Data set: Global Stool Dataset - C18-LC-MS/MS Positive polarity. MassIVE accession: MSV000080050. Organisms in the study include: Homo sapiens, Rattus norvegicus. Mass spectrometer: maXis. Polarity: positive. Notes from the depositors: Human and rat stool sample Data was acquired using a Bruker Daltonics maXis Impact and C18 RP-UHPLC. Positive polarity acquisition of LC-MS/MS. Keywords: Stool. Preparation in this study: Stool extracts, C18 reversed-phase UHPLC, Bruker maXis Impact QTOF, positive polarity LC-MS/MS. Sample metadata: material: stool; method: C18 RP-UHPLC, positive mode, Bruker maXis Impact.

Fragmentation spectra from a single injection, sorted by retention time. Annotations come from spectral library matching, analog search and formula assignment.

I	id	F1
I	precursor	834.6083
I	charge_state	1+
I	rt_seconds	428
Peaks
355.2635 Th, 100 [C24H35O2+]
373.2740 Th, 95 [C24H37O3+]
426.3212 Th, 25 [C24H44NO5+]
356.2663 Th, 23
374.2772 Th, 22
431.2764 Th, 15 [C26H39O5+]
391.2836 Th, 8 [C24H39O4+]
427.3236 Th, 6
The ion is C48H84NO10+. Class: Steroids and steroid derivatives.

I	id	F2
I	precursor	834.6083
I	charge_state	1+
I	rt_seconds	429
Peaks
355.2637 Th, 100 [C24H35O2+]
373.2742 Th, 88 [C24H37O3+]
426.3212 Th, 28 [C24H44NO5+]
356.2660 Th, 21
374.2768 Th, 20
431.2765 Th, 12 [C26H39O5+]
391.2840 Th, 8 [C24H39O4+]
427.3240 Th, 6
The ion is C48H84NO10+.

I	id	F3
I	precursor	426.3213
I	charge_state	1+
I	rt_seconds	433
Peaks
355.2628 Th, 100 [C24H35O2+ loss of H9NO3]
356.2665 Th, 21
411.2206 Th, 11
245.1533 Th, 8
199.1477 Th, 7 [C15H19+]
159.1163 Th, 7 [C12H15+]
213.1630 Th, 7 [C16H21+]
337.2522 Th, 6 [C24H33O+ loss of H11NO4]
393.2087 Th, 6
227.1789 Th, 6 [C17H23+]
147.1156 Th, 5 [C11H15+]
145.1012 Th, 5 [C11H13+]
254.1992 Th, 5
373.2735 Th, 5
319.2401 Th, 4
227.1418 Th, 4 [C16H19O+]
C24H40O5, [M+NH4]+: cholic acid or an isomer (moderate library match). C1C(O)CCC2(C)C1CC(O)C1C2CC(O)C2(C)C(C(C)CCC(=O)O)CCC12 Co-elutes with F2, which gives this ion as a fragment: possibly formed in the source.

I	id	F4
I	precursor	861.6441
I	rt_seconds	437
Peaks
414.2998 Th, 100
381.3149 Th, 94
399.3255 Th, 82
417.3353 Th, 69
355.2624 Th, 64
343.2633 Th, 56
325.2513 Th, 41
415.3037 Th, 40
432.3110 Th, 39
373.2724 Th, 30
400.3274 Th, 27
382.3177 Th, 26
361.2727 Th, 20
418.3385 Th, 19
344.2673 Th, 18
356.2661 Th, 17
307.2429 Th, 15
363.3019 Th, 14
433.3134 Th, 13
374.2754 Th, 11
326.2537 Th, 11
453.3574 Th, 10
Not annotated.

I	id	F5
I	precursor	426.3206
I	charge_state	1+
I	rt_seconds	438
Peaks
355.2625 Th, 100 [C24H35O2+ loss of H9NO3]
356.2655 Th, 27
411.2202 Th, 10
213.1625 Th, 9 [C16H21+]
373.2729 Th, 9
393.2110 Th, 7
245.1534 Th, 7
145.1003 Th, 7 [C11H13+]
199.1474 Th, 7 [C15H19+]
337.2510 Th, 6 [C24H33O+ loss of H11NO4]
227.1414 Th, 5 [C16H19O+]
254.2030 Th, 5
159.1164 Th, 5 [C12H15+]
147.1156 Th, 5 [C11H15+]
227.1782 Th, 5 [C17H23+]
259.1687 Th, 5
173.1325 Th, 4 [C13H17+]
157.1004 Th, 4 [C12H13+]
247.1692 Th, 4
Formula C24H40O5, ion [M+NH4]+. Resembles cholic acid (C12CC(O)C3(C)C(C(C)CCC(=O)O)CCC3C1C(O)CC1CC(O)CCC12C) but not peak for peak; possibly an isomer.

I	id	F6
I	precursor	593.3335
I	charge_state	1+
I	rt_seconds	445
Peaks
180.1022 Th, 100 [C10H14NO2+]
303.1703 Th, 33 [C17H23N2O3+]
343.1650 Th, 15 [C19H23N2O4+]
301.1544 Th, 14 [C17H21N2O3+]
344.1717 Th, 11 [C19H24N2O4+•]
181.1048 Th, 11
468.2492 Th, 8
304.1732 Th, 6
124.0754 Th, 5 [C7H10NO+]
C33H45N4O6+; most likely C33H44N4O6 as [M+H]+. No structure assigned. Class: Tetrapyrroles and derivatives.
Chance of each structure for C33H44N4O6 [M+H]+: Urobilinogen, CCC1=C(C)C(Cc2[nH]c(Cc3[nH]c(CC4NC(=O)C(C)=C4CC)c(C)c3CCC(=O)O)c(CCC(=O)O)c2C)NC1=O (0.47) | CCC1=C(C)C(Cc2[nH]c(Cc3[nH]c(CC4NC(=O)C(CC)=C4C)c(C)c3CCC(=O)O)c(CCC(=O)O)c2C)NC1=O (0.14) | something else (0.39)

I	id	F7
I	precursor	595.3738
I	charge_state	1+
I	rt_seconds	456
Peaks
188.0703 Th, 100 [C11H10NO2+]
180.1011 Th, 80
205.0964 Th, 79 [C11H13N2O2+]
337.2516 Th, 79 [C24H33O+]
541.3408 Th, 52 [C35H45N2O3+ loss of 3 H2O]
303.1688 Th, 30
319.2413 Th, 25 [C24H31+]
159.0907 Th, 22 [C10H11N2+]
338.2547 Th, 20
542.3458 Th, 20
181.1048 Th, 15
189.0725 Th, 14
227.1424 Th, 13 [C16H19O+]
209.1313 Th, 13 [C16H17+]
144.0802 Th, 12 [C10H10N+]
146.0602 Th, 12 [C9H8NO+]
206.0995 Th, 12
213.1628 Th, 11 [C16H21+]
227.1776 Th, 11 [C17H23+]
287.1387 Th, 10 [C16H19N2O3+]
344.1705 Th, 10
304.1729 Th, 10
Formula C35H50N2O6, ion [M+H]+. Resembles Trp-CA (CC(CCC(=O)NC(Cc1c[nH]c2ccccc12)C(=O)O)C1CCC2C3C(O)CC4CC(O)CCC4(C)C3CC(O)C12C) but not peak for peak; possibly an isomer.

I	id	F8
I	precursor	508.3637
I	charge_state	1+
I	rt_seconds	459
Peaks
454.3311 Th, 100 [C29H44NO3+ loss of 3 H2O]
379.2989 Th, 49 [C27H39O+]
455.3332 Th, 28
253.1945 Th, 26 [C19H25+]
145.1008 Th, 19 [C11H13+]
213.1635 Th, 16 [C16H21+]
159.1159 Th, 16 [C12H15+]
241.1943 Th, 15
227.1784 Th, 15 [C17H23+]
380.3023 Th, 14
255.2093 Th, 12 [C19H27+]
199.1472 Th, 12 [C15H19+]
281.2252 Th, 10
200.1275 Th, 9
171.1163 Th, 9 [C13H15+]
173.1324 Th, 8 [C13H17+]
472.3416 Th, 7 [C29H46NO4+ loss of 2 H2O]
187.1471 Th, 7 [C14H19+]
161.1316 Th, 7 [C12H17+]
185.1326 Th, 7 [C14H17+]
254.1981 Th, 7
269.1904 Th, 6
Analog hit: Anhydroscymnol | CC(CCC1OCC1CO)C1CCC2C3C(O)CC4CC(O)CCC4(C)C3CC(O)C12C | [M+H]+ | delta +57.0215 | +C2H3NO. Formula C29H49NO6, [M+H]+. Treat the relationship as a lead only.

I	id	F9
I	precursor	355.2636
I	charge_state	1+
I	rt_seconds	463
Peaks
147.1166 Th, 100 [C11H15+]
215.1790 Th, 85 [C16H23+]
133.1009 Th, 74 [C10H13+]
161.1319 Th, 70 [C12H17+]
135.1166 Th, 68 [C10H15+]
201.1631 Th, 63 [C15H21+]
109.1006 Th, 60 [C8H13+]
175.1486 Th, 60 [C13H19+]
119.0849 Th, 56 [C9H11+]
159.1162 Th, 48 [C12H15+]
247.1684 Th, 47 [C16H23O2+]
107.0853 Th, 46 [C8H11+]
149.1315 Th, 46 [C11H17+]
145.1000 Th, 45 [C11H13+]
355.2618 Th, 44 [C24H35O2+ precursor]
121.1007 Th, 39 [C9H13+]
189.1635 Th, 37 [C14H21+]
105.0696 Th, 37 [C8H9+]
187.1479 Th, 32 [C14H19+]
95.0847 Th, 30 [C7H11+]
275.1994 Th, 27 [C18H27O2+ loss of C6H8]
261.1846 Th, 26 [C17H25O2+ loss of C7H10]
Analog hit: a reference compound | CC(CCC(=O)O)C1CCC2C3CCC4CC(O)CC(O)C4(C)C3CCC12C | [M+H-2H2O]+ | delta -2.0157 | -H2. That gives C24H35O2+. Treat the relationship as a lead only.

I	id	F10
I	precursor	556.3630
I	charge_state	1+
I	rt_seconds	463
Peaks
337.2521 Th, 100 [C24H33O+]
166.0850 Th, 100 [C9H12NO2+ from *NC(Cc1ccccc1)C(=O)O]
502.3297 Th, 78 [C33H44NO3+ loss of 3 H2O]
120.0809 Th, 58 [C8H10N+ phenylalanine immonium]
319.2409 Th, 45 [C24H31+]
503.3318 Th, 40
338.2547 Th, 33
209.1314 Th, 32 [C16H17+]
248.1275 Th, 28 [C14H18NO3+ from *C(C)CCC(=O)NC(Cc1ccccc1)C(=O)O]
213.1636 Th, 28 [C16H21+]
227.1427 Th, 24 [C16H19O+]
211.1474 Th, 20 [C16H19+]
199.1462 Th, 17
182.0805 Th, 16
159.1147 Th, 16
227.1772 Th, 15
225.1621 Th, 12 [C17H21+]
201.1616 Th, 12
295.2093 Th, 11 [C14H31O6+]
229.1572 Th, 11 [C16H21O+]
255.1730 Th, 11 [C18H23O+]
167.0883 Th, 10
Level 2: Phe-CA | C33H49NO6 | [M+H]+ | CC(CCC(=O)NC(Cc1ccccc1)C(=O)O)C1CCC2C3C(O)CC4CC(O)CCC4(C)C3CC(O)C12C

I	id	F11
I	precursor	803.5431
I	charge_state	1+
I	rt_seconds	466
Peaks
413.2655 Th, 100
414.2691 Th, 26
355.2620 Th, 20
373.2723 Th, 15
357.2763 Th, 12
356.2661 Th, 11 [C22H37NaO2+•]
391.2837 Th, 8 [C24H39O4+]
374.2772 Th, 8
392.2851 Th, 8
415.2761 Th, 7
447.2411 Th, 6
337.2528 Th, 4 [C24H33O+]
The ion is C48H76NaO8+. Class: Steroids and steroid derivatives.

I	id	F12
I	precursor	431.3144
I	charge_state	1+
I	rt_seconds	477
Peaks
395.2932 Th, 100 [C27H39O2+ loss of 2 H2O]
145.1006 Th, 44 [C11H13+]
287.1989 Th, 36 [C19H27O2+]
413.3045 Th, 33 [C27H41O3+ loss of H2O]
169.0991 Th, 32
377.2835 Th, 32 [C27H37O+ loss of 3 H2O]
396.2954 Th, 31
251.1802 Th, 29
159.1175 Th, 28
213.1613 Th, 28
143.0845 Th, 26 [C11H11+]
225.1628 Th, 26 [C17H21+]
171.1151 Th, 25
269.1883 Th, 24 [C19H25O+]
355.2622 Th, 24 [C24H35O2+ loss of C3H8O2]
135.1160 Th, 23 [C10H15+]
161.1327 Th, 21 [C12H17+]
157.1011 Th, 21 [C12H13+]
295.2030 Th, 20
173.1315 Th, 20 [C13H17+]
211.1466 Th, 19 [C16H19+]
197.1304 Th, 18
The ion is C27H43O4+. Class: Steroids and steroid derivatives.

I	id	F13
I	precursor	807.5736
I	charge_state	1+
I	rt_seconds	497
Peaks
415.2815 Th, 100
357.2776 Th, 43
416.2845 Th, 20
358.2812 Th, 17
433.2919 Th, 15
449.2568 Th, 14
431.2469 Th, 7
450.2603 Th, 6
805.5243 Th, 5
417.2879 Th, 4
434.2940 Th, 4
The ion is C48H80NaO8+. Class: Steroids and steroid derivatives.

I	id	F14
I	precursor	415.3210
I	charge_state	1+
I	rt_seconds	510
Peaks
397.3101 Th, 100 [C27H41O2+ loss of H2O]
398.3132 Th, 24
145.1005 Th, 20 [C11H13+]
213.1630 Th, 19 [C16H21+]
159.1168 Th, 18 [C12H15+]
227.1786 Th, 17 [C17H23+]
255.2101 Th, 12 [C19H27+]
147.1166 Th, 11 [C11H15+]
199.1475 Th, 11 [C15H19+]
241.1945 Th, 11 [C18H25+]
254.2020 Th, 11 [C19H26+•]
289.2155 Th, 10 [C19H29O2+]
173.1319 Th, 10 [C13H17+]
161.1318 Th, 9 [C12H17+]
171.1169 Th, 8 [C13H15+]
131.0853 Th, 8 [C10H11+]
133.1009 Th, 7 [C10H13+]
303.2307 Th, 7 [C20H31O2+]
215.1787 Th, 7 [C16H23+]
119.0852 Th, 7 [C9H11+]
315.2314 Th, 7 [C21H31O2+]
107.0845 Th, 6 [C8H11+]
The ion is C27H43O3+. Class: Steroids and steroid derivatives.

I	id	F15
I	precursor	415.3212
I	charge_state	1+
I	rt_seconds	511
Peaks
397.3095 Th, 100 [C27H41O2+ loss of H2O]
398.3124 Th, 26
145.1005 Th, 25 [C11H13+]
213.1629 Th, 22 [C16H21+]
159.1166 Th, 19 [C12H15+]
255.2092 Th, 15 [C19H27+]
227.1795 Th, 14 [C17H23+]
199.1474 Th, 13 [C15H19+]
147.1164 Th, 13 [C11H15+]
173.1325 Th, 12 [C13H17+]
254.2019 Th, 11 [C19H26+•]
171.1162 Th, 11 [C13H15+]
241.1942 Th, 11 [C18H25+]
133.1003 Th, 11 [C10H13+]
289.2156 Th, 10 [C19H29O2+]
161.1326 Th, 10 [C12H17+]
315.2303 Th, 9 [C21H31O2+]
105.0692 Th, 8 [C8H9+]
131.0848 Th, 8 [C10H11+]
157.1013 Th, 8 [C12H13+]
187.1470 Th, 8 [C14H19+]
215.1783 Th, 7 [C16H23+]
The ion is C27H43O3+. Class: Steroids and steroid derivatives.

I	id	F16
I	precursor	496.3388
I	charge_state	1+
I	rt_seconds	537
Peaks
184.0731 Th, 100 [C5H15NO4P+]
313.2720 Th, 22 [C19H37O3+]
185.0752 Th, 10
155.0105 Th, 6 [C3H8O5P+]
124.9984 Th, 5 [C2H6O4P+]
The ion is C24H51NO7P+. Class: Glycerophospholipids.

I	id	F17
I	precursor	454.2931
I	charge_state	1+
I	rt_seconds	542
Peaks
313.2727 Th, 100 [C19H37O3+]
314.2761 Th, 23
282.2800 Th, 18 [C18H36NO+]
107.0847 Th, 9 [C8H11+]
315.2763 Th, 6
155.0101 Th, 6 [C3H8O5P+]
95.0832 Th, 6
216.0605 Th, 5
258.2523 Th, 4
Fragments are those of a lysophosphatidylethanolamine. Mass fits LPE 16:0, C21H44NO7P, as [M+H]+.

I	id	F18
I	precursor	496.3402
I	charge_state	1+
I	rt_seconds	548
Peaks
184.0735 Th, 100 [C5H15NO4P+]
104.1068 Th, 18 [C5H14NO+]
496.3397 Th, 15 [C24H51NO7P+ precursor]
185.0765 Th, 8
124.9996 Th, 8 [C2H6O4P+]
313.2718 Th, 6 [C19H37O3+]
478.3286 Th, 5 [C24H49NO6P+ loss of H2O]
lysophosphatidylcholine; LPC 16:0; C24H50NO7P; [M+H]+.

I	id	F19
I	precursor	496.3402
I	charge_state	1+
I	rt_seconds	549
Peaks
184.0734 Th, 100 [C5H15NO4P+]
104.1064 Th, 21 [C5H14NO+]
355.2628 Th, 16
496.3380 Th, 14 [C24H51NO7P+ precursor]
124.9997 Th, 9 [C2H6O4P+]
185.0753 Th, 6
313.2738 Th, 6 [C19H37O3+]
478.3283 Th, 5 [C24H49NO6P+ loss of H2O]
lysophosphatidylcholine; LPC 16:0; C24H50NO7P; [M+H]+. The spectrum gives chain length, not branching or attachment site.

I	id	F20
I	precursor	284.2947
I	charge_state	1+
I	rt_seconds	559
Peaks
266.2838 Th, 100 [C18H36N+ loss of H2O]
284.2945 Th, 49 [C18H38NO+ precursor]
121.1018 Th, 22 [C9H13+]
211.0740 Th, 10
109.0664 Th, 10
169.0986 Th, 10
238.7823 Th, 10
130.9291 Th, 9
171.0402 Th, 9
201.0114 Th, 9
109.1022 Th, 9
116.1079 Th, 9
239.1541 Th, 9
112.9892 Th, 9
147.0835 Th, 9
177.1271 Th, 9
209.0516 Th, 9
178.9944 Th, 9
221.1192 Th, 9
175.1406 Th, 8
187.0070 Th, 8
241.2737 Th, 8
The ion is C18H38NO+. Possibly formed in the source.
